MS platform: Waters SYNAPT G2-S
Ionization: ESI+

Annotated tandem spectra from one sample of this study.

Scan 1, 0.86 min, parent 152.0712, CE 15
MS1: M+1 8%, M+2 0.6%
m/z:109.052 h:5.2 | m/z:110.061 h:100.0 ann:C6H8NO+ loss of C2H2O | m/z:111.064 h:8.3 |
m/z:117.006 h:2.1 | m/z:152.071 h:14.0 ann:C8H10NO2+ precursor
-> Composition C8H10NO2+; not identified further. Estimated probability 1.00.

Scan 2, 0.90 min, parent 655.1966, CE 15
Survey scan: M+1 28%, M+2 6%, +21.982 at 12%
m/z:110.061 h:21.1 ann:C6H8NO+ | m/z:152.071 h:100.0 ann:C8H10NO2+ | m/z:153.074 h:9.9 |
m/z:190.018 h:2.2 | m/z:328.102 h:10.7 ann:C14H18NO8+ | m/z:331.007 h:3.3 |
m/z:365.104 h:2.3 | m/z:388.041 h:2.9
-> Composition C28H35N2O16+; not identified further. Likely class: Organooxygen compounds. Estimated probability 0.99.
Chance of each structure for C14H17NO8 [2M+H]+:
- Acetaminophen glucuronide, CC(=O)Nc1ccc(OC2OC(C(=O)O)C(O)C(O)C2O)cc1 30%
- none of these 70%

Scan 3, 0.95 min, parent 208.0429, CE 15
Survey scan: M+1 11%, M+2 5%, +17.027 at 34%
m/z:121.011 h:61.0 ann:C7H5S+ loss of C3H5NO2 | m/z:122.015 h:6.7 | m/z:122.059 h:4.5 ann:C7H8NO+ loss of C3H2OS |
m/z:124.042 h:3.0 | m/z:133.054 h:14.2 | m/z:137.075 h:4.4 |
m/z:138.038 h:4.3 ann:C7H8NS+ loss of C3H2O2 | m/z:148.024 h:5.7 | m/z:149.006 h:55.4 ann:C8H5OS+ loss of C2H5NO |
m/z:149.027 h:5.3 | m/z:149.033 h:4.0 | m/z:150.009 h:6.1 |
m/z:165.025 h:4.3 | m/z:165.065 h:7.7 | m/z:165.073 h:3.3 |
m/z:166.032 h:100.0 ann:C8H8NOS+ loss of C2H2O | m/z:167.036 h:4.3 | m/z:167.046 h:3.1
-> C10H10NO2S+; most likely C10H9NO2S as [M+H]+. No structure assigned. Estimated probability 0.96.

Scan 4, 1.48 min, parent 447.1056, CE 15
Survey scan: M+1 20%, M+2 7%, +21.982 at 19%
m/z:140.017 h:100.0 ann:C6H6NOS+ | m/z:141.020 h:6.1 | m/z:142.012 h:2.1 |
m/z:149.006 h:3.1 | m/z:166.032 h:16.2 ann:C8H8NOS+ | m/z:182.028 h:16.2 ann:C8H8NO2S+ |
m/z:208.043 h:31.6 ann:C10H10NO2S+ | m/z:209.046 h:4.6 | m/z:210.039 h:2.9 |
m/z:271.075 h:6.5 ann:C11H15N2O4S+
-> C17H23N2O10S+; most likely C17H22N2O10S as [M+H]+. No structure assigned. Likely class: Carboxylic acids and derivatives. Estimated probability 0.95.
Chance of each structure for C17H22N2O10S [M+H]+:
- CC(=O)Nc1ccc(OC2OC(C(=O)O)C(O)C(O)C2O)c(SCC(N)C(=O)O)c1 (in silico) 9%
- CC(=O)Nc1ccc(O)c(SCC(N)C(=O)OC2OC(C(=O)O)C(O)C(O)C2O)c1 (in silico) 3%
- none of these 88%

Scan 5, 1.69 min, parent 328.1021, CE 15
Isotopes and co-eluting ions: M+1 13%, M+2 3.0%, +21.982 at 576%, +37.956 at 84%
m/z:110.061 h:57.4 ann:C6H8NO+ | m/z:111.064 h:4.5 | m/z:134.060 h:3.0 |
m/z:152.071 h:100.0 ann:C8H10NO2+ | m/z:153.075 h:7.9
-> Composition C14H18NO8+; not identified further. Likely class: Organooxygen compounds. Estimated probability 1.00.

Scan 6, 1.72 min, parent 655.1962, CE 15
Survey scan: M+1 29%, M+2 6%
m/z:110.061 h:18.1 ann:C6H8NO+ | m/z:152.071 h:100.0 ann:C8H10NO2+ | m/z:153.074 h:7.6 |
m/z:328.103 h:4.7 ann:C14H18NO8+
-> Composition C28H35N2O16+; not identified further. Likely class: Organooxygen compounds. Estimated probability 0.99.
Chance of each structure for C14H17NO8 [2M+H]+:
- Acetaminophen glucuronide, CC(=O)Nc1ccc(OC2OC(C(=O)O)C(O)C(O)C2O)cc1 30%
- none of these 70%

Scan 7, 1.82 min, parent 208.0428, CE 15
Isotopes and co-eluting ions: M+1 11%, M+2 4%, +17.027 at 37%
m/z:104.050 h:4.5 ann:C7H6N+ | m/z:121.011 h:79.1 ann:C7H5S+ loss of C3H5NO2 | m/z:122.015 h:9.1 |
m/z:122.061 h:3.7 | m/z:133.053 h:18.2 | m/z:138.038 h:6.3 ann:C7H8NS+ loss of C3H2O2 |
m/z:148.019 h:4.6 | m/z:148.023 h:5.3 ann:C8H6NS+ loss of C2H4O2 | m/z:149.006 h:90.4 ann:C8H5OS+ loss of C2H5NO |
m/z:149.030 h:6.4 | m/z:150.010 h:7.4 | m/z:151.001 h:4.5 |
m/z:165.024 h:5.8 | m/z:166.033 h:100.0 ann:C8H8NOS+ loss of C2H2O | m/z:167.017 h:6.6 ann:C8H7O2S+ loss of C2H3N |
m/z:167.035 h:10.9 | m/z:168.030 h:4.4 | m/z:208.044 h:5.7 ann:C10H10NO2S+ precursor
-> Composition C10H10NO2S+; not identified further. Estimated probability 0.98.

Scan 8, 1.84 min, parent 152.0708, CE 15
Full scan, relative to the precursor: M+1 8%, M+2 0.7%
m/z:109.052 h:7.0 | m/z:110.061 h:100.0 ann:C6H8NO+ loss of C2H2O | m/z:111.046 h:2.0 |
m/z:111.064 h:6.6 | m/z:134.060 h:3.8 | m/z:152.070 h:13.9 ann:C8H10NO2+ precursor
-> Composition C8H10NO2+; not identified further. Possibly formed in the source. Estimated probability 1.00.
